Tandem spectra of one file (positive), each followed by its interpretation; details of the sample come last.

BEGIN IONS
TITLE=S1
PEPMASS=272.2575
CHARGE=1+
254.248 100 C16H32NO+ (H2O lost)
255.251 24
224.238 16 C15H30N+ (CH4O2 lost)
81.070 12 C6H9+
255.212 11
236.242 11
88.077 11 C4H10NO+
95.087 10 C7H11+
69.071 10 C5H9+
57.071 8 C4H9+
END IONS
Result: Likely formula C16H33NO2 ([M+H]+, ion C16H34NO2+). Confidence 0.92. tR 4.6 min.

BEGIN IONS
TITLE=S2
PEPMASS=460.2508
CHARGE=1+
126.022 100 C2H8NO3S+
335.236 67 C24H31O+
460.252 35 C26H38NO4S+ (precursor)
208.064 34 C7H14NO4S+
337.252 27 C24H33O+
227.143 22 C16H19O+
209.133 21 C16H17+
317.225 19 C24H29+
157.101 19 C12H13+
199.148 18 C15H19+
END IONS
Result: Tentative composition C26H38NO4S+. Confidence 0.53. tR 3.3 min.

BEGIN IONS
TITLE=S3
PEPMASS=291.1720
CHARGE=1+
132.084 100 C6H14NS+
84.081 46 C5H10N+
86.096 24 C5H12N+
70.065 21 C4H8N+
291.173 15 C13H27N2O3S+ (precursor)
72.081 14 C4H10N+
193.139 13
202.108 9
102.091 7 C5H12NO+
123.117 7 C9H15+
END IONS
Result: Likely formula C13H26N2O3S ([M+H]+, ion C13H27N2O3S+). Class: Carboxylic acids and derivatives. Confidence 0.92. tR 1.9 min.

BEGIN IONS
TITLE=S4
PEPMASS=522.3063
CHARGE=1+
522.307 100 C28H44NO8+ (precursor)
134.045 64 C4H8NO4+
337.251 31 C24H33O+
504.295 28 C28H42NO7+ (H2O lost)
353.248 24 C24H33O2+
148.006 21
147.119 19
161.135 19
107.087 18 C8H11+
81.071 18 C6H9+
END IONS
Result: Ion formula C28H44NO8+; adduct and structure open. Confidence 0.97. tR 3.4 min.

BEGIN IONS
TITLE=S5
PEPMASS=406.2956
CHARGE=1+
406.295 100 C24H40NO4+ (precursor)
388.285 37 C24H38NO3+ (H2O lost)
389.289 11
353.247 8
159.117 4 C12H15+
370.275 4 C24H36NO2+ (2 H2O lost)
95.085 4 C7H11+
157.101 3 C12H13+
81.070 3 C6H9+
371.256 3
END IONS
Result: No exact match. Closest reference: a known compound, COC(=O)CCC(C)C1CCC2C3CC(=O)C4CC(O)CCC4(C)C3CCC12C ([M+H]+ 405.2999), shifted by +0.9952 (+N -CH). That gives C24H39NO4 ([M+H]+). The link is tentative. tR 3.4 min.

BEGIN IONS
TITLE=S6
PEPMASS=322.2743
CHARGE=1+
97.101 100 C7H13+
83.086 88 C6H11+
69.070 84 C5H9+
263.237 80 C18H31O+ (C2H5NO lost)
245.226 73 C18H29+ (C2H7NO2 lost)
95.086 61 C7H11+
111.117 58 C8H15+
81.070 56 C6H9+
57.070 42 C4H9+
109.101 39 C8H13+
END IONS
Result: Ion formula C20H36NO2+; adduct and structure open. Confidence 0.97. tR 5.4 min.

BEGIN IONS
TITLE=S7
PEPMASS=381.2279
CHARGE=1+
175.112 100 C12H15O+
193.123 88 C12H17O2+
363.216 65 C21H31O5+ (H2O lost)
345.206 50 C21H29O4+ (2 H2O lost)
147.117 42 C11H15+
364.220 19
194.126 15
176.115 14
346.209 14
105.070 13 C8H9+
END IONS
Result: Ion formula C21H33O6+; adduct and structure open. Confidence 0.99. tR 3.2 min.

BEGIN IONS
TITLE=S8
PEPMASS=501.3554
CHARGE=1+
501.356 100 C29H50NaO5+ (precursor)
59.050 10 C3H7O+
117.091 2 C6H13O2+
89.061 1
133.088 1
71.086 1 C5H11+
313.277 1
165.093 1
END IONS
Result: Likely formula C29H50O5 ([M+Na]+, ion C29H50NaO5+). This ion alone may not settle the call. Confidence 0.92. tR 5.5 min.

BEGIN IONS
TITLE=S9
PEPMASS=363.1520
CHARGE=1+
194.082 100 C10H12NO3+
166.086 50 C9H12NO2+
152.071 49 C8H10NO2+
86.096 24 C5H12N+
70.065 17 C4H8N+
72.081 14 C4H10N+
136.078 14
195.085 13
120.081 13 C8H10N+
275.139 10 C15H19N2O3+ (C3H4O3 lost)
END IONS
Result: Likely formula C18H22N2O6 ([M+H]+, ion C18H23N2O6+). Confidence 0.95. tR 2.5 min.

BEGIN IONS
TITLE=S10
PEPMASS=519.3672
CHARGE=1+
519.367 100 C29H52NaO6+ (precursor)
501.356 27 C29H50NaO5+ (H2O lost)
502.359 16
95.086 4 C7H11+
148.005 3
353.252 3
109.102 3 C8H13+
81.071 3 C6H9+
299.065 3
67.055 3 C5H7+
END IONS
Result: Likely formula C29H52O6 ([M+Na]+, ion C29H52NaO6+). Confidence 0.94. tR 4.7 min.
Candidates for C29H52O6 [M+Na]+, with the chance of each: CCC(CCC(C)C1C(O)C(O)C2C1(C)CCC1C3(C)CCC(O)CC3C(O)CC12O)C(C)CO, p=18%; other, p=82%

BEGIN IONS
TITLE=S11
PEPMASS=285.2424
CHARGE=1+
57.070 100 C4H9+
69.070 49 C5H9+
83.086 45 C6H11+
127.112 43 C8H15O+
95.086 42 C7H11+
109.101 41 C8H13+
97.101 41 C7H13+
81.070 39 C6H9+
71.086 33 C5H11+
67.055 24 C5H7+
END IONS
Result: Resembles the [M+H-H2O]+ spectrum of 3-hydroxystearic acid (CCCCCCCCCCCCCCCC(O)CC(=O)O, m/z 283.2632); the precursor differs by +O -CH2. That gives C17H33O3+. The formula is firmer than the structure. tR 5.4 min.

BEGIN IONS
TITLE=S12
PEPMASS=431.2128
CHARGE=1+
86.096 100 C5H12N+
116.071 34 C5H10NO2+
72.081 16 C4H10N+
70.065 13 C4H8N+
298.139 9 C13H20N3O5+
203.070 7 C12H11O3+
229.155 6 C11H21N2O3+
185.056 5 C7H9N2O4+
87.101 5
84.082 4
END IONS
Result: Likely formula C18H30N4O8 ([M+H]+, ion C18H31N4O8+). Confidence 0.95. tR 1.8 min.
Candidates for C18H30N4O8 [M+H]+, with the chance of each: CC(C)CC(NC(=O)C(CC(=O)O)NC(=O)C(N)CO)C(=O)N1CCCC1C(=O)O (in silico), p=7%; CCC(C)C(NC(=O)C(CC(=O)O)NC(=O)C(N)CO)C(=O)N1CCCC1C(=O)O (in silico), p=5%; other, p=88%

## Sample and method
Sample origin: Mus musculus
Instrument: Q-Exactive
Preparation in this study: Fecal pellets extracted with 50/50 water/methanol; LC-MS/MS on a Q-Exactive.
Material: feces
Extract: 50/50 water/methanol
Dose: 8 weeks
Medium: high-fat diet
Cage: 3
Treatment: room air control
Genotype: LDLR knockout
Time: collection 16
Latitude and longitude as deposited: 32.84 N, 117.26 W
Setting: On counter
Data set: Mouse Fecal Metabolites
Keywords: Mouse, Fecal, Feces
MassIVE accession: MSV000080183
